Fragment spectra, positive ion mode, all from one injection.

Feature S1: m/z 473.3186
strong (>30%): 473.319 [precursor]
medium (5-30%): 173.037 [C7H10O3P+] 147.117 [C11H15+] 57.071 [C4H9+] 229.099 267.152
weak (<5%): 417.252 [C25H38O3P+ loss of C4H8] 105.070 [C8H9+] 161.134 [C12H17+] 91.055 [C7H7+] 133.101 [C10H13+] 211.088 429.338 225.249 385.231 161.147 343.726 181.193
Which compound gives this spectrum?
Likely formula C29H45O3P ([M+H]+, ion C29H46O3P+). Likely class: Benzene and substituted derivatives. Retention 7.5 min.
Chance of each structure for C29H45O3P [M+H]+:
bis(2,4-ditert-butylphenyl) methyl phosphite, COP(Oc1ccc(C(C)(C)C)cc1C(C)(C)C)Oc1ccc(C(C)(C)C)cc1C(C)(C)C (0.30)
bis(2-butan-2-yl-4-butylphenyl) methyl phosphite, CCCCc1ccc(OP(OC)Oc2ccc(CCCC)cc2C(C)CC)c(C(C)CC)c1 (0.08)
CC(C)(C)c1ccc(OP(C)(=O)Oc2ccc(C(C)(C)C)cc2C(C)(C)C)c(C(C)(C)C)c1 (0.07)
bis[4-tert-butyl-2-(2-methylpropyl)phenyl] methyl phosphite, COP(Oc1ccc(C(C)(C)C)cc1CC(C)C)Oc1ccc(C(C)(C)C)cc1CC(C)C (0.05)
other (0.50)

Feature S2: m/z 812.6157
strong (>30%): 264.269 [C18H34N+] 184.074 [C5H15NO4P+] 265.272
medium (5-30%): 794.677 793.676 86.097 [C5H12N+] 812.620 [precursor] 631.623 266.275 632.629 82.066 [C5H8N+] 125.000 [C2H6O4P+] 252.269 [C17H34N+] 282.279 [C18H36NO+] 283.282 253.273 613.609 81.070 [C6H9+]
Best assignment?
Level 3: PC 38:3 | C46H86NO8P | [M+H]+. Retention 7.5 min.

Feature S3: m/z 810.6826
strong (>30%): 264.269 [C18H34N+]
medium (5-30%): 792.672 [C48H90NO7+ loss of H2O] 630.619 [C42H80NO2+ loss of C6H12O6] 252.269 [C17H34N+] 282.279 [C18H36NO+] 265.272 82.066 [C5H8N+] 184.073 612.609 [C42H78NO+ loss of C6H14O7]
weak (<5%): 262.253 [C18H32N+] 793.676 95.086 67.055 81.070 69.071 631.621
Best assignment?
[M+H]+ of HexCer 18:1;O2/24:1, C48H91NO8 (rule-based lipid annotation). Double-bond positions are not determined. Retention 7.5 min.

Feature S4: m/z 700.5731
strong (>30%): 264.269 [C18H34N+]
medium (5-30%): 682.563 [C40H76NO7+ loss of H2O] 520.510 [C34H66NO2+ loss of C6H12O6] 282.279 [C18H36NO+] 252.269 [C17H34N+] 82.066 [C5H8N+] 502.498 [C34H64NO+ loss of C6H14O7] 265.272
weak (<5%): 95.086 81.071
What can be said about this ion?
Fragments are those of a hexosylceramide. Mass fits HexCer 18:1;O2/16:0, C40H77NO8, as [M+H]+. Retention 7.6 min.

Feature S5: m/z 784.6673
strong (>30%): 264.269 [C18H34N+]
medium (5-30%): 766.656 [C46H88NO7+ loss of H2O] 604.603 [C40H78NO2+ loss of C6H12O6] 252.269 [C17H34N+] 282.279 [C18H36NO+] 82.066 [C5H8N+] 265.272
weak (<5%): 586.591 [C40H76NO+ loss of C6H14O7] 184.073 767.658 81.070 605.604 56.050 67.055
What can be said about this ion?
hexosylceramide; HexCer 18:1;O2/22:0; C46H89NO8; [M+H]+. Double-bond positions are not determined. Retention 7.6 min.

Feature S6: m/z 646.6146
strong (>30%): 262.253 [C18H32N+] 628.604 [C42H78NO2+ loss of H2O] 264.269 [C18H34N+]
medium (5-30%): 280.264 [C18H34NO+] 82.066 [C5H8N+] 629.608 250.253 [C17H32N+] 610.594 [C42H76NO+ loss of 2 H2O] 95.086 [C7H11+] 67.055 [C5H7+] 81.070 [C6H9+] 252.269 [C17H34N+]
weak (<5%): 263.256 282.280 [C18H36NO+] 83.086 79.055 93.070 69.071
Annotation?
Cer 42:3;O2, C42H79NO3, [M+H]+; ceramide by its class-specific fragments. Retention 7.7 min.

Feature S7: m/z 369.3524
strong (>30%): 369.352 [precursor] 147.117 [C11H15+]
medium (5-30%): 161.133 [C12H17+] 81.070 [C6H9+] 95.086 [C7H11+] 109.101 [C8H13+] 135.117 [C10H15+] 83.086 [C6H11+] 175.148 [C13H19+ loss of C14H26] 149.133 [C11H17+] 121.101 [C9H13+] 123.117 [C9H15+] 69.071 [C5H9+] 105.070 [C8H9+] 107.086 [C8H11+] 119.086 [C9H11+] 133.101 [C10H13+] 93.070 [C7H9+]
Annotation?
Composition C27H45+; not identified further. Likely class: Steroids and steroid derivatives. Retention 7.7 min.

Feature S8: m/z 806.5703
strong (>30%): 184.074 [C5H15NO4P+]
medium (5-30%): 86.097 [C5H12N+] 125.000 [C2H6O4P+]
weak (<5%): 60.081 185.077 128.118
What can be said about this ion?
[M+H]+ of PC 38:6, C46H80NO8P (rule-based lipid annotation). Only the total of carbons and double bonds is known. Retention 7.7 min.

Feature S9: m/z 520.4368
strong (>30%): 177.055 [C10H9O3+]
medium (5-30%): 149.060 [C9H9O2+] 57.071 [C4H9+] 233.117 [C14H17O3+] 213.076 520.437 [precursor] 135.044 [C8H7O2+] 107.049 [C7H7O+] 71.086 [C5H11+] 195.065 [C10H11O4+] 163.112 [C11H15O+] 269.139 85.102 [C6H13+]
weak (<5%): 205.122 [C13H17O2+] 121.065 178.058 191.107
Best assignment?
Likely formula C32H54O4 ([M+NH4]+, ion C32H58NO4+). Retention 7.7 min.

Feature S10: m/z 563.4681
strong (>30%): 209.118 [C12H17O3+] 237.112 [C13H17O4+]
medium (5-30%): 293.175 [C17H25O4+] 153.055 [C8H9O3+] 563.467 [precursor] 507.404 [C31H55O5+ loss of C4H8] 191.107 [C12H15O2+] 111.044 [C6H7O2+] 57.071 [C4H9+] 181.123 [C11H17O2+] 181.049 [C9H9O4+] 219.102 [C13H15O3+]
weak (<5%): 125.060 135.044 238.116 210.121 317.748 143.820
Best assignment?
Likely formula C35H62O5 ([M+H]+, ion C35H63O5+). Retention 7.9 min.

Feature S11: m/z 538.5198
strong (>30%): 264.269 [C18H34N+]
medium (5-30%): 520.509 [C34H66NO2+ loss of H2O] 82.066 [C5H8N+] 252.269 [C17H34N+] 282.279 [C18H36NO+] 265.272
weak (<5%): 502.499 81.070 67.055 521.511 56.050 96.081 79.055 93.070
What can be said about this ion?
[M+H]+ of Cer 18:1;O2/16:0, C34H67NO3 (rule-based lipid annotation). Double-bond positions are not determined. Retention 8.0 min.

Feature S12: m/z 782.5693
strong (>30%): 184.074
medium (5-30%): 782.570 [precursor] 86.097 [C5H12N+] 146.982 [C2H5NaO4P+] 125.000
weak (<5%): 60.082 [C3H10N+] 599.503 67.055 81.070 185.077 577.523 723.495
Annotation?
Composition C42H82NNaO8P+; not identified further. Likely class: Glycerophospholipids. Retention 8.4 min.

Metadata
Source: Homo sapiens
This injection: method: positive mode LC-MS, Q Exactive; treatment: sunitinib; material: cancer cell extract
Data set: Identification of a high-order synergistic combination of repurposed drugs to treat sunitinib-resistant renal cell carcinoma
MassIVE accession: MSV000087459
